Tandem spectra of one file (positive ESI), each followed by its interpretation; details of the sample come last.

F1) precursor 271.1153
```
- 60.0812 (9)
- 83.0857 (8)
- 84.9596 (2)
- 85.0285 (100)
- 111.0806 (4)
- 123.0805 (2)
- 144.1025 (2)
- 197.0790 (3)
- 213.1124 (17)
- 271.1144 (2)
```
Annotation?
Ion C11H20NaO6+, likely [M+Na]+ of C11H20O6; structure open. Another ion of the same compound would help confirm this. Retention time: 2.6 min.
Annotated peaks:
- 271.1144 C11H20NaO6+ precursor
- 213.1124 C11H17O4+ loss of H3NaO2
- 111.0806 C7H11O+
- 85.0285 C4H5O2+
- 83.0857 C6H11+

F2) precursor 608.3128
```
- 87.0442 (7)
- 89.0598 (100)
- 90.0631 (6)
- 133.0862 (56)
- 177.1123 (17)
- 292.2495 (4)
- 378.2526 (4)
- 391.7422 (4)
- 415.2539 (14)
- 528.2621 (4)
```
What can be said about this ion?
Ion C24H50NO16+, likely [M+NH4]+ of C24H46O16; structure open. Class: Organooxygen compounds. Retention time: 2.4 min.
Annotated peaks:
- 415.2539 C18H39O10+
- 292.2495 C15H34NO4+
- 177.1123 C8H17O4+
- 133.0862 C6H13O3+
- 89.0598 C4H9O2+
- 87.0442 C4H7O2+
Possible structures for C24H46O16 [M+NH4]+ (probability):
- O=C(O)C1OC(OCCOCCOCCOCCOCCOCCOCCOCCOCCO)C(O)C(O)C1O (in silico) 12%
- none of these 88%

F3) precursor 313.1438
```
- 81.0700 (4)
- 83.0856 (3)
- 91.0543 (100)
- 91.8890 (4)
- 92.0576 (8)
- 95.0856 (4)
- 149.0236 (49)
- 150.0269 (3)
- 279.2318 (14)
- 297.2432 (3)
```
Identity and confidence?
[M+H]+ of C19H20O4: Benzyl butyl phthalate, CCCCOC(=O)c1ccccc1C(=O)OCc1ccccc1, or an isomer much like it. Retention time: 5.7 min.
Annotated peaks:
- 149.0236 C8H5O3+
- 95.0856 C7H11+
- 91.0543 C7H7+
Possible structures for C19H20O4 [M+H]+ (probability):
- Benzyl butyl phthalate, CCCCOC(=O)c1ccccc1C(=O)OCc1ccccc1 91%
- none of these 9%

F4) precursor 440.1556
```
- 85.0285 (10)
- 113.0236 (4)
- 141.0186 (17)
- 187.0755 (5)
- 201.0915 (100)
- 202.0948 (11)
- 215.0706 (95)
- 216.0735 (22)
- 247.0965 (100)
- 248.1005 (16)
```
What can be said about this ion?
Ion C20H26NO10+, likely [M+NH4]+ of C20H22O10; structure open. Retention time: 3.1 min.
Annotated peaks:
- 247.0965 C14H15O4+
- 215.0706 C13H11O3+
- 201.0915 C13H13O2+
- 187.0755 C12H11O2+
- 141.0186 C6H5O4+
- 113.0236 C5H5O3+
- 85.0285 C4H5O2+

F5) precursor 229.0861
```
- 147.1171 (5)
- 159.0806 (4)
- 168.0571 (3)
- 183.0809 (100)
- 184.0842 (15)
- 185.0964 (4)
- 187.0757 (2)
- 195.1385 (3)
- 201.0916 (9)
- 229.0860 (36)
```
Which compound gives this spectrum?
The ion is C14H13O3+. Retention time: 3.6 min.
Annotated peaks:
- 229.0860 C14H13O3+ precursor
- 201.0916 C13H13O2+ loss of CO
- 183.0809 C13H11O+ loss of CH2O2

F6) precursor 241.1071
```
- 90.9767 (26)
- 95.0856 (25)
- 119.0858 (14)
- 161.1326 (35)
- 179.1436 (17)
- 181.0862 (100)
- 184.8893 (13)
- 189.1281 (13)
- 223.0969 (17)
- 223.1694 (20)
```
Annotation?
The ion is C12H17O5+. Retention time: 3.9 min.
Annotated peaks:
- 223.0969 C12H15O4+ loss of H2O
- 181.0862 C10H13O3+ loss of C2H4O2
- 119.0858 C9H11+
- 95.0856 C7H11+

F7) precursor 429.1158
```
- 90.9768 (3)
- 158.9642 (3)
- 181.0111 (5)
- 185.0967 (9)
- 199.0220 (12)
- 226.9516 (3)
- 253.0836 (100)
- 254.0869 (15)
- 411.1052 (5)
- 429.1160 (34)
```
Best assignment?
Ion C20H22NaO9+, likely [M+Na]+ of C20H22O9; structure open. Retention time: 3.7 min.
Annotated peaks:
- 429.1160 C20H22NaO9+ precursor
- 411.1052 C20H20NaO8+ loss of H2O
- 253.0836 C14H14NaO3+
- 199.0220 C6H8NaO6+
- 185.0967 C13H13O+
- 181.0111 C6H6NaO5+
Possible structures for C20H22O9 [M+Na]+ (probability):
- Naproxen Glucuronide, COc1ccc2cc(C(C)C(=O)OC3OC(C(=O)O)C(O)C(O)C3O)ccc2c1 45%
- COc1ccc2cc(C(C)C(=O)OC3C(C(=O)O)OC(O)C(O)C3O)ccc2c1 4%
- none of these 51%

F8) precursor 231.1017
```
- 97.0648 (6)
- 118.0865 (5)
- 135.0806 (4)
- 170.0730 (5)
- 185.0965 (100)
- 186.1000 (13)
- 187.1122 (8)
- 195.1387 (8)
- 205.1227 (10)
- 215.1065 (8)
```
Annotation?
Ion C14H15O3+, likely [M+H]+ of C14H14O3; structure open. Retention time: 3.7 min.
Annotated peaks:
- 187.1122 C13H15O+ loss of CO2
- 185.0965 C13H13O+ loss of CH2O2
- 135.0806 C9H11O+ loss of C5H4O2
- 97.0648 C6H9O+

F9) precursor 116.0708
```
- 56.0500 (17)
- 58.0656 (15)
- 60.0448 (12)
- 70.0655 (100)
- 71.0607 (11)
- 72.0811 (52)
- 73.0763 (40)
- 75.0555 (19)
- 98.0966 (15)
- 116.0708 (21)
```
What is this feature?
The ion is C5H10NO2+. May be an in-source fragment. Retention time: 7.5 min.
Annotated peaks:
- 116.0708 C5H10NO2+ precursor
- 72.0811 C4H10N+ loss of CO2
- 70.0655 C4H8N+ loss of CH2O2
- 60.0448 C2H6NO+ loss of C3H4O
- 58.0656 C3H8N+ loss of C2H2O2
- 56.0500 C3H6N+ loss of C2H4O2

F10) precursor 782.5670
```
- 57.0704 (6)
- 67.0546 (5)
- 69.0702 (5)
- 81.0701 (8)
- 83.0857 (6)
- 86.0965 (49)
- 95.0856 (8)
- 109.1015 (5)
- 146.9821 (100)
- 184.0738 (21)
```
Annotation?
[M+Na]+ of PC 34:1, C42H82NO8P. Retention time: 7.0 min.
Annotated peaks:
- 146.9821 C2H5NaO4P+
- 109.1015 C8H13+
- 95.0856 C7H11+
- 86.0965 C5H12N+
- 83.0857 C6H11+
- 81.0701 C6H9+
- 69.0702 C5H9+
- 67.0546 C5H7+
- 57.0704 C4H9+

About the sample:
Sample origin: Homo sapiens
MS platform: Q Exactive
Study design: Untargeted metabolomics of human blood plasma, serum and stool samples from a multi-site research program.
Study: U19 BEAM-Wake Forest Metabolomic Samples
